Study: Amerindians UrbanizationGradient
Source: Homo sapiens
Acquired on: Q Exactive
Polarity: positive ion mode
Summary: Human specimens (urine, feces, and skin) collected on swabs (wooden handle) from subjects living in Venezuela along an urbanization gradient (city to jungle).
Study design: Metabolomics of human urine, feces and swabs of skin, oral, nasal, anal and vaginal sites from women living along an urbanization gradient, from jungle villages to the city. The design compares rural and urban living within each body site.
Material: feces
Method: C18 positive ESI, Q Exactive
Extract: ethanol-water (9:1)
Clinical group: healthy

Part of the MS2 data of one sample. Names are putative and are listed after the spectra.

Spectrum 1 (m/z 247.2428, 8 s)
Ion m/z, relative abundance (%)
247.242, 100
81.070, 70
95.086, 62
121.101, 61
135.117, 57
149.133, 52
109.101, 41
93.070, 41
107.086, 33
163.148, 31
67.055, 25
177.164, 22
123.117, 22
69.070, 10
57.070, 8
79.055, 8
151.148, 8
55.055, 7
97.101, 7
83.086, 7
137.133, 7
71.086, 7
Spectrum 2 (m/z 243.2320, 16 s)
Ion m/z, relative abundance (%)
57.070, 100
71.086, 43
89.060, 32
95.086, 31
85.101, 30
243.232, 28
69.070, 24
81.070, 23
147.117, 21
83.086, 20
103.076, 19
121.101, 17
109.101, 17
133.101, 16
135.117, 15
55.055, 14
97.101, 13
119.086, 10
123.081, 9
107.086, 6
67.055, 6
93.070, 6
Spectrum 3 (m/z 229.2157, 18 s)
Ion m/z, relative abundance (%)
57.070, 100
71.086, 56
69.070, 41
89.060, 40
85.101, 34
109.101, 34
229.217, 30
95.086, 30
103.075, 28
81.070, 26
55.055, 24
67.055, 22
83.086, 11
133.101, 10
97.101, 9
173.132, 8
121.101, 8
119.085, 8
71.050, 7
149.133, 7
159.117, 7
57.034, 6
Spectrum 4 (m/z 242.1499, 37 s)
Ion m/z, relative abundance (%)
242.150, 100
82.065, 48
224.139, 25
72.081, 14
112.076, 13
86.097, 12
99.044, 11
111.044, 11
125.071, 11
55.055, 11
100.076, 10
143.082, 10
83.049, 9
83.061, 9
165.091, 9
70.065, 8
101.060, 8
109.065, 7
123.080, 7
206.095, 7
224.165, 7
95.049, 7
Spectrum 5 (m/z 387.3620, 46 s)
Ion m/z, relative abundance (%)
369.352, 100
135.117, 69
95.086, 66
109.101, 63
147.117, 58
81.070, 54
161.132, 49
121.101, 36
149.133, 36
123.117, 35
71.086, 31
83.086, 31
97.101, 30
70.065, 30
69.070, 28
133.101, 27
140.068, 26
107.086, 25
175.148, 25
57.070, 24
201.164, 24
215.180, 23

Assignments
1 (247.2428): Composition C18H31+; not identified further. Confidence 1.00.
Peak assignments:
- 55.055: C4H7+
- 57.070: C4H9+
- 67.055: C5H7+
- 69.070: C5H9+
- 71.086: C5H11+
- 79.055: C6H7+
- 81.070: C6H9+
- 83.086: C6H11+
- 93.070: C7H9+
- 95.086: C7H11+
- 97.101: C7H13+
- 107.086: C8H11+
- 109.101: C8H13+
- 123.117: C9H15+
- 137.133: C10H17+
- 149.133: C11H17+ (C7H14 lost)
- 151.148: C11H19+ (C7H12 lost)
- 163.148: C12H19+ (C6H12 lost)
- 177.164: C13H21+ (C5H10 lost)
- 247.242: precursor
2 (243.2320): Tentative: Pentadecanoic acid (C15H30O2, [M+H]+), CCCCCCCCCCCCCCC(=O)O, or a close isomer. Branching and double-bond position are not determined by this spectrum.
Peak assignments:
- 55.055: C4H7+
- 57.070: C4H9+
- 67.055: C5H7+
- 69.070: C5H9+
- 71.086: C5H11+
- 81.070: C6H9+
- 83.086: C6H11+
- 85.101: C6H13+
- 93.070: C7H9+
- 95.086: C7H11+
- 97.101: C7H13+
- 103.076: C5H11O2+
- 243.232: precursor
3 (229.2157): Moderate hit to Myristic acid, CCCCCCCCCCCCCC(=O)O; C14H28O2 as [M+H]+. The formula is firmer than the structure. In shorthand, FA 14:0. Could also be FA 14:0.
Peak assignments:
- 55.055: C4H7+
- 57.070: C4H9+
- 69.070: C5H9+
- 71.050: C4H7O+
- 71.086: C5H11+
- 81.070: C6H9+
- 83.086: C6H11+
- 85.101: C6H13+
- 95.086: C7H11+
- 97.101: C7H13+
- 103.075: C5H11O2+
- 229.217: precursor
4 (242.1499): Composition C11H20N3O3+; not identified further.
Peak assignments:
- 55.055: C4H7+
- 70.065: C4H8N+
- 72.081: C4H10N+
- 82.065: C5H8N+
- 83.049: C5H7O+
- 83.061: C4H7N2+
- 86.097: C5H12N+
- 95.049: C6H7O+
- 99.044: C5H7O2+
- 100.076: C5H10NO+
- 101.060: C5H9O2+
- 109.065: C7H9O+
- 111.044: C6H7O2+
- 112.076: C6H10NO+
- 123.080: C8H11O+
- 125.071: C6H9N2O+
- 143.082: C6H11N2O2+ (C5H9NO lost)
- 165.091: C10H13O2+ (CH7N3O lost)
- 224.139: C11H18N3O2+ (H2O lost)
- 242.150: precursor
5 (387.3620): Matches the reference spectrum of Cholestan-3-One. Formula C27H46O, ion [M+H]+, structure CC(C)CCCC(C)C1CCC2C3CCC4CC(=O)CCC4(C)C3CCC12C.
Peak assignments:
- 57.070: C4H9+ (*CC(C)C)
- 69.070: C5H9+
- 71.086: C5H11+ (*CCC(C)C)
- 81.070: C6H9+
- 83.086: C6H11+
- 95.086: C7H11+
- 97.101: C7H13+
- 107.086: C8H11+
- 109.101: C8H13+
- 123.117: C9H15+
- 147.117: C11H15+
- 149.133: C11H17+
- 161.132: C12H17+
- 175.148: C13H19+
- 201.164: C15H21+
- 215.180: C16H23+
- 369.352: C27H45+ (H2O lost)
